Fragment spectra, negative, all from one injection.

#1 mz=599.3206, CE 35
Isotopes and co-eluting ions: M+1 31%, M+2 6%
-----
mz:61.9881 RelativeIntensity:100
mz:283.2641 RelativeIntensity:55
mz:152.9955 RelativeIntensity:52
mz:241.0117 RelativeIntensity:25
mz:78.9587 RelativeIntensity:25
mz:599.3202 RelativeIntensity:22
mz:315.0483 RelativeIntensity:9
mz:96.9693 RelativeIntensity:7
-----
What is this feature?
Assigned ions: 283.2641 C18H35O2-, 152.9955 C3H6O5P-. Lipid: LPI 18:0 (C27H53O12P, [M-H]-). The spectrum gives chain length, not branching or attachment site. RT 11.7 min.

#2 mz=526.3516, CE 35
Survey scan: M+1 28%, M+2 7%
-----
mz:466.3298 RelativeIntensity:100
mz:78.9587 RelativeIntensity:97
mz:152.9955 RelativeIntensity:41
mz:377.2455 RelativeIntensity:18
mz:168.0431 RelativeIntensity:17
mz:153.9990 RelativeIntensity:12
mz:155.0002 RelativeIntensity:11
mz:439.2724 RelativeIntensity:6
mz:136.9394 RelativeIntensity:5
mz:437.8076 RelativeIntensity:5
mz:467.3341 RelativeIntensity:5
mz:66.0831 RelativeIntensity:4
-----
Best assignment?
The ion is C25H53NO8P-. Likely class: Glycerophospholipids. (p = 0.98). RT 11.7 min.

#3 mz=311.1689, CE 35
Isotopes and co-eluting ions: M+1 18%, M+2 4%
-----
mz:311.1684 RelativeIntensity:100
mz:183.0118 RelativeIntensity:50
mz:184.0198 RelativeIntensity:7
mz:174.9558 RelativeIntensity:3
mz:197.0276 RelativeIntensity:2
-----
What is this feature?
Ion C17H27O3S-, likely [M-H]- of C17H28O3S; structure open. (p = 0.99). RT 11.7 min.
Ranked candidates for C17H28O3S [M-H]-: 4-undecan-3-ylbenzenesulfonic acid, CCCCCCCCC(CC)c1ccc(S(=O)(=O)O)cc1 13%; 4-undecan-6-ylbenzenesulfonic acid, CCCCCC(CCCCC)c1ccc(S(=O)(=O)O)cc1 11%; C11-LAS, CCCCCCC(CCCC)c1ccc(S(=O)(=O)O)cc1 7%; 4-undecan-2-ylbenzenesulfonic acid, CCCCCCCCCC(C)c1ccc(S(=O)(=O)O)cc1 7%; not listed 62%

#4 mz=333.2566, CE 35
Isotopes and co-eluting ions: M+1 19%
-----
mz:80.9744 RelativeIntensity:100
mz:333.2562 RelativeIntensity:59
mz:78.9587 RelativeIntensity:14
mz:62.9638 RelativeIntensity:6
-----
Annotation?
Ion C18H38O3P-, likely [M-H]- of C18H39O3P; structure open. (p = 0.95). RT 11.7 min.
Ranked candidates for C18H39O3P [M-H]-: CCCCCCCCCCCCCCCCCCO[PH](=O)O 29%; octadecan-3-yl dihydrogen phosphite, CCCCCCCCCCCCCCCC(CC)OP(O)O 3%; CC(C)CCCCCCCCCCCCCCCOP(O)O (in silico) 3%; not listed 65%

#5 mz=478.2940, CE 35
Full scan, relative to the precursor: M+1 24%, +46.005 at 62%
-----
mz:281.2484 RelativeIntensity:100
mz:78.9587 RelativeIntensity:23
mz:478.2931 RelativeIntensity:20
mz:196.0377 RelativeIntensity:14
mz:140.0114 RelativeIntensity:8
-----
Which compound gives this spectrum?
Peaks explained: 281.2484 C18H33O2-, 196.0377 C5H11NO5P-, 140.0114 C2H7NO4P-, 78.9587 O3P-. [M-H]- of LPE 18:1, C23H46NO7P (rule-based lipid annotation). RT 11.7 min.

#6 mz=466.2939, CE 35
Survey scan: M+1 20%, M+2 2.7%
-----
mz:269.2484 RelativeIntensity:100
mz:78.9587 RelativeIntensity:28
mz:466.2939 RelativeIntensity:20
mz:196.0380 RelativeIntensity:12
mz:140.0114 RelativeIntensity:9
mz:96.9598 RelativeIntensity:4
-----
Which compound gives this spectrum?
Main product ions: 269.2484 C17H33O2-, 196.0380 C5H11NO5P-, 140.0114 C2H7NO4P-, 78.9587 O3P-. LPE 17:0, C22H46NO7P, [M-H]-; lysophosphatidylethanolamine by its class-specific fragments. RT 11.7 min.

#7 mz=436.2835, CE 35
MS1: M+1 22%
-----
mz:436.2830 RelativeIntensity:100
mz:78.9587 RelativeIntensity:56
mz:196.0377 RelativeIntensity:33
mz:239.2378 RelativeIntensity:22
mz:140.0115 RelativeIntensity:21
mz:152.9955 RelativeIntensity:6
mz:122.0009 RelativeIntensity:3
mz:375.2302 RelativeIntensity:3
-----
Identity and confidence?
The ion is C21H43NO6P-. (p = 1.00). RT 11.7 min.

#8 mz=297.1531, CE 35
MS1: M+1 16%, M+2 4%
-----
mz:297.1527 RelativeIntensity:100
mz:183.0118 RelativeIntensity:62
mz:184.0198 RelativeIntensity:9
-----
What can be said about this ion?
The ion is C16H25O3S-. Likely class: Benzene and substituted derivatives. (p = 1.00). RT 11.7 min.

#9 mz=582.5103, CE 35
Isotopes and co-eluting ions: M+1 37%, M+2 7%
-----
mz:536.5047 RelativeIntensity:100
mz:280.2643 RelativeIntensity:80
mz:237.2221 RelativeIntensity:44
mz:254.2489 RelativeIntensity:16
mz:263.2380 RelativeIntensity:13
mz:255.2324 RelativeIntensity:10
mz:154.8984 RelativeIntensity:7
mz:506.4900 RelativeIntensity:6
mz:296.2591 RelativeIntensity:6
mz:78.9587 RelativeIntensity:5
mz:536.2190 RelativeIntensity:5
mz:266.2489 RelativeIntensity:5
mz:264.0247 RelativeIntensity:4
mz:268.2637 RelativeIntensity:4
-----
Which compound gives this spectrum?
Peaks explained: 536.5047 C34H66NO3-, 280.2643 C18H34NO-. The ion is C35H68NO5-. (p = 1.00). RT 11.8 min.

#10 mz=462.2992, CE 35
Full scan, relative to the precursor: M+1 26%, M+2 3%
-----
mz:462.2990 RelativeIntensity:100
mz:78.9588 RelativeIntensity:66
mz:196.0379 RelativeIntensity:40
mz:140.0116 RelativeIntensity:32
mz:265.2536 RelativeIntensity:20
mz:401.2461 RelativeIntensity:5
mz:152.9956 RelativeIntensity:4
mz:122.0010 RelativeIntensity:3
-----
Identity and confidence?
Peaks explained: 265.2536 C18H33O-, 196.0379 C5H11NO5P-, 140.0116 C2H7NO4P-, 78.9588 O3P-. The ion is C23H45NO6P-. (p = 1.00). RT 11.8 min.

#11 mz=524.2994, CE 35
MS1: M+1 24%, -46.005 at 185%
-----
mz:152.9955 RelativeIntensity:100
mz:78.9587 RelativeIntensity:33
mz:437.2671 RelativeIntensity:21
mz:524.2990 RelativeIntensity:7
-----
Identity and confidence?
Fragments: 437.2671 C21H42O7P-, 152.9955 C3H6O5P-, 78.9587 O3P-. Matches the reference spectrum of LPS 18:0: C24H48NO9P, ion [M-H]-. RT 11.8 min.

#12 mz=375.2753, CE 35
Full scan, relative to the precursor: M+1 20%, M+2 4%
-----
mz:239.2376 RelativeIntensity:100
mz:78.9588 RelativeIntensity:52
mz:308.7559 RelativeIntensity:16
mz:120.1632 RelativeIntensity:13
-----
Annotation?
The ion is C20H39O6-. (p = 0.97). RT 11.8 min.

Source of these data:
Organism or sample type: Homo sapiens
Acquired on: Thermo Fusion Tribrid Orbitrap
Study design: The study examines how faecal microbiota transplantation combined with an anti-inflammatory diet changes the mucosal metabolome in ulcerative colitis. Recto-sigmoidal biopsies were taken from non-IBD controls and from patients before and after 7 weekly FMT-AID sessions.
Clinical group: non-IBD control
Material: colon biopsy
Treatment: none (non-IBD control)
Sample: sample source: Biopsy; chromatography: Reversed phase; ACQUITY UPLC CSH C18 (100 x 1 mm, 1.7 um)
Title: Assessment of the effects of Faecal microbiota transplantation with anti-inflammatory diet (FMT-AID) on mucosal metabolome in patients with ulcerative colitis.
